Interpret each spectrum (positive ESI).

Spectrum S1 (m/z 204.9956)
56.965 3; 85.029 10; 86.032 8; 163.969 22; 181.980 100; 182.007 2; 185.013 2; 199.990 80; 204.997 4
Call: Unassigned. Retention time: 512 s.

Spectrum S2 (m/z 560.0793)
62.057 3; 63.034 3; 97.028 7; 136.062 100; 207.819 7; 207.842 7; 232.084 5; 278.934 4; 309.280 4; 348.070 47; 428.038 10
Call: Adenosine 5'-diphosphoribose, Nc1ncnc2c1ncn2C1OC(COP(=O)(O)OP(=O)(O)OCC(O)C(O)C(O)C=O)C(O)C1O or a close isomer (C15H23N5O14P2, [M+H]+). Likely class: Purine nucleotides. Retention time: 640 s.
Structure candidates for C15H23N5O14P2 [M+H]+, most likely first: Adenosine 5'-diphosphoribose, Nc1ncnc2c1ncn2C1OC(COP(=O)(O)OP(=O)(O)OCC2OC(O)C(O)C2O)C(O)C1O: 13%; other: 87%
Fragment ions: m/z 136.062 C5H6N5+; m/z 97.028 C5H5O2+

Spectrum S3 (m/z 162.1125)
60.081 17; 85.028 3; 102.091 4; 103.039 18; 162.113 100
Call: The ion is C7H16NO3+. Retention time: 604 s.
Fragment ions: m/z 162.113 precursor; m/z 103.039 C4H7O3+ (C3H9N lost); m/z 102.091 C5H12NO+ (C2H4O2 lost); m/z 85.028 C4H5O2+ (C3H11NO lost); m/z 60.081 C3H10N+ (C4H6O3 lost)

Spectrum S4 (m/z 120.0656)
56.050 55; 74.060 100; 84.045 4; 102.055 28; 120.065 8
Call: Likely formula C4H9NO3 ([M+H]+, ion C4H10NO3+). Likely class: Carboxylic acids and derivatives. Retention time: 525 s.
Structure candidates for C4H9NO3 [M+H]+, most likely first: threonine, CC(O)C(N)C(=O)O: 16%; other: 84%
Fragment ions: m/z 120.065 precursor; m/z 102.055 C4H8NO2+ (H2O lost); m/z 74.060 C3H8NO+ (CH2O2 lost); m/z 56.050 C3H6N+ (CH2O2 + H2O lost)

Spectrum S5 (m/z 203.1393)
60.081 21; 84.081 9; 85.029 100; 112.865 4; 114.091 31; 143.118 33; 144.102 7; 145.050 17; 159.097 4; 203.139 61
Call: The ion is C9H19N2O3+. Retention time: 491 s.
Structure candidates for C9H19N2O3 [M]+, most likely first: 3-acetamido-4-(trimethylazaniumyl)butanoate, CC(=O)NC(CC(=O)O)C[N+](C)(C)C: 7%; (2-acetyloxy-4-amino-4-oxobutyl)-trimethylazanium, CC(=O)OC(CC(N)=O)C[N+](C)(C)C: 4%; other: 89%
Fragment ions: m/z 203.139 precursor; m/z 144.102 C7H14NO2+ (C2H5NO lost); m/z 143.118 C7H15N2O+ (C2H4O2 lost); m/z 114.091 C6H12NO+ (C3H7NO2 lost); m/z 85.029 C4H5O2+ (C5H14N2O lost); m/z 84.081 C5H10N+ (C4H9NO3 lost); m/z 60.081 C3H10N+ (C6H9NO3 lost)

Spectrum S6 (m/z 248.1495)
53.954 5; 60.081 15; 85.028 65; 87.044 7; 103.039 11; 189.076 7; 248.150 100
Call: [M+H]+ of CAR 4:0;O, C11H21NO5 (rule-based lipid annotation). The places of the oxygens and of any double bond are not determined. Retention time: 494 s.
Fragment ions: m/z 248.150 precursor; m/z 189.076 C8H13O5+ (C3H9N lost); m/z 103.039 C4H7O3+ (C7H15NO2 lost); m/z 87.044 C4H7O2+ (C7H15NO3 lost); m/z 85.028 C4H5O2+ (C7H17NO3 lost); m/z 60.081 C3H10N+ (C8H12O5 lost)

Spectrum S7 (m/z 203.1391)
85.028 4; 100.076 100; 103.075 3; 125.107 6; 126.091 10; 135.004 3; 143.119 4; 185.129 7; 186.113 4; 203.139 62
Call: The ion is C9H19N2O3+. Retention time: 537 s.
Fragment ions: m/z 203.139 precursor; m/z 186.113 C9H16NO3+ (NH3 lost); m/z 185.129 C9H17N2O2+ (H2O lost); m/z 126.091 C7H12NO+ (C2H7NO2 lost); m/z 125.107 C7H13N2+ (C2H6O3 lost); m/z 100.076 C5H10NO+ (C4H9NO2 lost); m/z 85.028 C4H5O2+ (C5H14N2O lost)

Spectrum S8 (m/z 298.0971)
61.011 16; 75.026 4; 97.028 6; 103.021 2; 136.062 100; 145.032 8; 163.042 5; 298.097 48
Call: [M+H]+ of 5'-methylthioadenosine (C11H15N5O3S); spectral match. CSCC1OC(n2cnc3c(N)ncnc32)C(O)C1O A positional isomer or stereoisomer could give the same spectrum. Class: Nucleosides, nucleotides, and analogues > 5-deoxyribonucleosides. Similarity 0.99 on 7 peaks. Retention time: 488 s.
Fragment ions: m/z 298.097 precursor; m/z 163.042 C6H11O3S+ (C5H5N5 lost); m/z 145.032 C6H9O2S+ (C5H7N5O lost); m/z 136.062 C5H6N5+ protonated adenine; m/z 103.021 C4H7OS+ (C7H9N5O2 lost); m/z 97.028 C5H5O2+; m/z 75.026 C3H7S+; m/z 61.011 C2H5S+

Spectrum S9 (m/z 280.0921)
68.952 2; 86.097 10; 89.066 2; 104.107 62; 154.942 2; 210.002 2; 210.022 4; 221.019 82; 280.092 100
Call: Glycero-3-phosphocholine, C[N+](C)(C)CCOP(=O)([O-])OCC(O)CO; C8H20NO6P, [M+Na]+. No standard was run. Likely class: Glycerophospholipids. Retention time: 662 s.
Structure candidates for C8H20NO6P [M+Na]+, most likely first: Glycero-3-phosphocholine, C[N+](C)(C)CCOP(=O)([O-])OCC(O)CO: 98%; other: 2%
Fragment ions: m/z 280.092 precursor; m/z 221.019 C5H11NaO6P+ (C3H9N lost); m/z 104.107 C5H14NO+ choline; m/z 86.097 C5H12N+ (C3H8NaO6P lost)

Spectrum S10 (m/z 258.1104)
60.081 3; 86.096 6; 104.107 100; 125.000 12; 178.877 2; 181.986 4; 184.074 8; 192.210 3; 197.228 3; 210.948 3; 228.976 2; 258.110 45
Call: Neutral formula C8H20NO6P ([M+H]+); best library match Glycero-3-phosphocholine, SMILES C[N+](C)(C)CCOP(=O)([O-])OCC(O)CO. Compound class: Glycerophospholipids. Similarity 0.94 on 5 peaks. Retention time: 697 s.
Fragment ions: m/z 258.110 precursor; m/z 184.074 C5H15NO4P+ (C3H6O2 lost); m/z 125.000 C2H6O4P+ (C6H15NO2 lost); m/z 104.107 C5H14NO+ (C3H7O5P lost); m/z 86.096 C5H12N+ (C3H9O6P lost); m/z 60.081 C3H10N+ (C5H11O6P lost)

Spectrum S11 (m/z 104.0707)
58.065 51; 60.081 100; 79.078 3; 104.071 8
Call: Likely formula C4H9NO2 ([M+H]+, ion C4H10NO2+). Retention time: 437 s.
Structure candidates for C4H9NO2 [M+H]+, most likely first: N-Ethylglycine, CCNCC(=O)O: 26%; Dimethylglycine, CN(C)CC(=O)O: 8%; propylcarbamic acid, CCCNC(=O)O: 6%; other: 60%
Fragment ions: m/z 104.071 precursor; m/z 60.081 C3H10N+ (CO2 lost); m/z 58.065 C3H8N+ (CH2O2 lost)

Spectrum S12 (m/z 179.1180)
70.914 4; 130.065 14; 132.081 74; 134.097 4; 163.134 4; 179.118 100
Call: The ion is C10H15N2O+. Likely class: Pyridines and derivatives. Retention time: 495 s.
Fragment ions: m/z 179.118 precursor; m/z 134.097 C9H12N+ (CH3NO lost); m/z 132.081 C9H10N+ (CH5NO lost); m/z 130.065 C9H8N+ (CH7NO lost)

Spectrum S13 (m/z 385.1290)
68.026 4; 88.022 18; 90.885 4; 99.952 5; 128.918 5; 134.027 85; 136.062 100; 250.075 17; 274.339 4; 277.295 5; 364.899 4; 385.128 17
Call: S-adenosylhomocysteine, Nc1ncnc2c1ncn2C1OC(CSCCC(N)C(=O)O)C(O)C1O; C14H20N6O5S, [M+H]+. No standard was run. Likely class: 5'-deoxyribonucleosides. Retention time: 514 s.
Structure candidates for C14H20N6O5S [M+H]+, most likely first: S-adenosylhomocysteine, Nc1ncnc2c1ncn2C1OC(CSCCC(N)C(=O)O)C(O)C1O: 91%; other: 9%
Fragment ions: m/z 385.128 precursor; m/z 250.075 C9H16NO5S+ (C5H5N5 lost); m/z 136.062 C5H6N5+ protonated adenine; m/z 134.027 C4H8NO2S+; m/z 88.022 C3H6NS+

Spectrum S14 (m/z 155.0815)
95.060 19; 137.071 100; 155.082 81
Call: Likely formula C7H10N2O2 ([M+H]+, ion C7H11N2O2+). Retention time: 431 s.
Fragment ions: m/z 155.082 precursor; m/z 137.071 C7H9N2O+ (H2O lost); m/z 95.060 C5H7N2+ (C2H4O2 lost)

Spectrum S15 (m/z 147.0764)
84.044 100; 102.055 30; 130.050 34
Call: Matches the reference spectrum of Glutamine. Formula C5H10N2O3, ion [M+H]+, structure N=C(O)CCC(N)C(=O)O. Isomers are not excluded. Belongs to Organic acids and derivatives > Carboxylic acids and derivatives. Retention time: 655 s.
Fragment ions: m/z 130.050 C5H8NO3+ (NH3 lost); m/z 102.055 C4H8NO2+ (CH3NO lost); m/z 84.044 C4H6NO+ (CH5NO2 lost)

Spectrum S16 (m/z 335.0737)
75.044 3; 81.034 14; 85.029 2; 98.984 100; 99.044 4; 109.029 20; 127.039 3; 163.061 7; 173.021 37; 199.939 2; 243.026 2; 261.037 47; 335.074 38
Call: Likely formula C9H19O11P ([M+H]+, ion C9H20O11P+). Likely class: Glycerophospholipids. Retention time: 664 s.
Structure candidates for C9H19O11P [M+H]+, most likely first: Glycerylphosphoinositol, O=P(O)(OCC(O)CO)OC1C(O)C(O)C(O)C(O)C1O: 39%; O=P(O)(OCC(O)CO)OC1OC(CO)C(O)C(O)C1O: 4%; O=P(O)(OC(CO)CO)OC1C(O)C(O)C(O)C(O)C1O (in silico): 3%; other: 54%
Fragment ions: m/z 335.074 precursor; m/z 261.037 C6H14O9P+ (C3H6O2 lost); m/z 173.021 C3H10O6P+ (C6H10O5 lost); m/z 163.061 C6H11O5+ (C3H9O6P lost); m/z 109.029 C6H5O2+; m/z 99.044 C5H7O2+; m/z 98.984 H4O4P+; m/z 81.034 C5H5O+

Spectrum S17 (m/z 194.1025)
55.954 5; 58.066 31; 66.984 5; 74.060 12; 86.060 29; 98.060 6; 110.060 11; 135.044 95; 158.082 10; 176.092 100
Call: Likely formula C7H15NO5 ([M+H]+, ion C7H16NO5+). Likely class: Organooxygen compounds. Retention time: 669 s.
Structure candidates for C7H15NO5 [M+H]+, most likely first: N-Methylglucosamine, CNC(C=O)C(O)C(O)C(O)CO: 24%; RefChem:934833, CNC1C(O)OC(CO)C(O)C1O: 3%; other: 73%
Fragment ions: m/z 176.092 C7H14NO4+ (H2O lost); m/z 158.082 C7H12NO3+ (2 H2O lost); m/z 110.060 C6H8NO+ (CH8O4 lost); m/z 98.060 C5H8NO+ (C2H8O4 lost); m/z 86.060 C4H8NO+ (C3H8O4 lost); m/z 74.060 C3H8NO+ (C4H8O4 lost); m/z 58.066 C3H8N+ (C4H8O5 lost)

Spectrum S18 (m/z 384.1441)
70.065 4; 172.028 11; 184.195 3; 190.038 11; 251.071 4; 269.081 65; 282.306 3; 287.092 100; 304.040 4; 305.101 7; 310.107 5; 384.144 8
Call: No confident match or formula. Retention time: 428 s.

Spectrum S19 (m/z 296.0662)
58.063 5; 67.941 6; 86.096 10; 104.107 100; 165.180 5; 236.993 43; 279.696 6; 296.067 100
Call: Glycero-3-phosphocholine, C[N+](C)(C)CCOP(=O)([O-])OCC(O)CO; C8H20NO6P, [M+K]+. No standard was run. Likely class: Glycerophospholipids. Retention time: 665 s.
Structure candidates for C8H20NO6P [M+K]+, most likely first: Glycero-3-phosphocholine, C[N+](C)(C)CCOP(=O)([O-])OCC(O)CO: 94%; other: 6%
Fragment ions: m/z 296.067 precursor; m/z 236.993 C5H11KO6P+ (C3H9N lost); m/z 104.107 C5H14NO+ choline; m/z 86.096 C5H12N+

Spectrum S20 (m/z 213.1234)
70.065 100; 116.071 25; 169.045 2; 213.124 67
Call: Likely formula C10H16N2O3 ([M+H]+, ion C10H17N2O3+). Likely class: Carboxylic acids and derivatives. Retention time: 524 s.
Structure candidates for C10H16N2O3 [M+H]+, most likely first: Pro-Pro, O=C(O)C1CCCN1C(=O)C1CCCN1: 40%; other: 60%
Fragment ions: m/z 213.124 precursor; m/z 116.071 C5H10NO2+ (C5H7NO lost); m/z 70.065 C4H8N+ (C6H9NO3 lost)

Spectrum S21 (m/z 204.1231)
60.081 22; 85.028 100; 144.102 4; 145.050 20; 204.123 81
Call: The ion is C9H18NO4+. Likely class: Carboxylic acids and derivatives. Retention time: 482 s.
Fragment ions: m/z 204.123 precursor; m/z 145.050 C6H9O4+ (C3H9N lost); m/z 85.028 C4H5O2+ (C5H13NO2 lost); m/z 60.081 C3H10N+ (C6H8O4 lost)

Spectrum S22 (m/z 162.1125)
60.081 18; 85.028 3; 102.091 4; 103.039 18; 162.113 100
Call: The ion is C7H16NO3+. Retention time: 634 s.
Fragment ions: m/z 162.113 precursor; m/z 103.039 C4H7O3+ (C3H9N lost); m/z 102.091 C5H12NO+ (C2H4O2 lost); m/z 85.028 C4H5O2+ (C3H11NO lost); m/z 60.081 C3H10N+ (C4H6O3 lost)

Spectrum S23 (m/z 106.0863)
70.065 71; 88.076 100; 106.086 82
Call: Diethanolamine, OCCNCCO; C4H11NO2, [M+H]+. No standard was run. Likely class: Organonitrogen compounds. Retention time: 467 s.
Structure candidates for C4H11NO2 [M+H]+, most likely first: Diethanolamine, OCCNCCO: 92%; other: 8%
Fragment ions: m/z 106.086 precursor; m/z 88.076 C4H10NO+ (H2O lost); m/z 70.065 C4H8N+ (2 H2O lost)

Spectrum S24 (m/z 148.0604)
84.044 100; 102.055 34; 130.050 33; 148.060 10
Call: [M+H]+ of glutamic acid (C5H9NO4); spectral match. NC(CCC(=O)O)C(=O)O. (Organic acids and derivatives / Carboxylic acids and derivatives). Retention time: 653 s.
Fragment ions: m/z 148.060 precursor; m/z 130.050 C5H8NO3+ (H2O lost); m/z 102.055 C4H8NO2+ (CH2O2 lost); m/z 84.044 C4H6NO+ (CH2O2 + H2O lost)

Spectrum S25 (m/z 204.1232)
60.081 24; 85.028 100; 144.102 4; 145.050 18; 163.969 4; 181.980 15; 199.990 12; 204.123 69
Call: The ion is C9H18NO4+. Likely class: Carboxylic acids and derivatives. Retention time: 516 s.
Fragment ions: m/z 204.123 precursor; m/z 145.050 C6H9O4+ (C3H9N lost); m/z 85.028 C4H5O2+ (C5H13NO2 lost); m/z 60.081 C3H10N+ (C6H8O4 lost)

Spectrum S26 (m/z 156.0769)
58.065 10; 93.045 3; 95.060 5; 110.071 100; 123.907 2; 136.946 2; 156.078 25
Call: histidine, NC(Cc1c[nH]cn1)C(=O)O; C6H9N3O2, [M+H]+. No standard was run. Likely class: Carboxylic acids and derivatives. Retention time: 641 s.
Structure candidates for C6H9N3O2 [M+H]+, most likely first: histidine, NC(Cc1c[nH]cn1)C(=O)O: 90%; other: 10%
Fragment ions: m/z 156.078 precursor; m/z 110.071 C5H8N3+ histidine immonium; m/z 95.060 C5H7N2+ (CH3NO2 lost); m/z 58.065 C3H8N+ (C3H2N2O2 lost)

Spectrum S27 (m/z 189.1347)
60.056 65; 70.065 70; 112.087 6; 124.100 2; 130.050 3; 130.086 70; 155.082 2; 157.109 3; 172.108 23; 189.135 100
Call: [M+H]+, C7H16N4O2, COC(=O)C(N)CCCN=C(N)N, Arginine methyl ester [level 2]. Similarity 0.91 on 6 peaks. Retention time: 441 s.
Fragment ions: m/z 189.135 precursor; m/z 172.108 C7H14N3O2+ (NH3 lost); m/z 157.109 C6H13N4O+ (CH4O lost); m/z 130.086 C6H12NO2+ (CH5N3 lost); m/z 112.087 C5H10N3+ (C2H7NO2 lost); m/z 70.065 C4H8N+ (C3H9N3O2 lost)

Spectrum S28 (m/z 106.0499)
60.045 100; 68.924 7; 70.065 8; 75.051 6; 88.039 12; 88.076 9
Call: SERINE, NC(CO)C(=O)O; C3H7NO3, [M+H]+. No standard was run. Likely class: Carboxylic acids and derivatives. Retention time: 621 s.
Structure candidates for C3H7NO3 [M+H]+, most likely first: SERINE, NC(CO)C(=O)O: 90%; other: 10%
Fragment ions: m/z 88.039 C3H6NO2+ (H2O lost); m/z 60.045 C2H6NO+ (CH2O2 lost)

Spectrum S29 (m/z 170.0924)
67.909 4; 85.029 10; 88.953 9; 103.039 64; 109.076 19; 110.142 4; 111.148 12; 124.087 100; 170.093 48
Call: Likely formula C7H11N3O2 ([M+H]+, ion C7H12N3O2+). Likely class: Carboxylic acids and derivatives. Retention time: 659 s.
Structure candidates for C7H11N3O2 [M+H]+, most likely first: 1-Methyl-L-histidine, Cn1cnc(CC(N)C(=O)O)c1: 30%; other: 70%
Fragment ions: m/z 170.093 precursor; m/z 124.087 C6H10N3+ (CH2O2 lost); m/z 109.076 C6H9N2+ (CH3NO2 lost); m/z 85.029 C4H5O2+ (C3H7N3 lost)

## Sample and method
Instrument: Q Exactive HF
Preparation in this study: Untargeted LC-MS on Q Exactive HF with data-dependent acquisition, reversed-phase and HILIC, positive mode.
Run details: run type: pooled QC; method: HILIC, positive mode, DDA
Data set: Metabolomics Workbench ST001429 - GNPS MYC regulates ribosome biogenesis and mitochondrial gene expression programs through its interaction with Host Cell Factor-1
Accession: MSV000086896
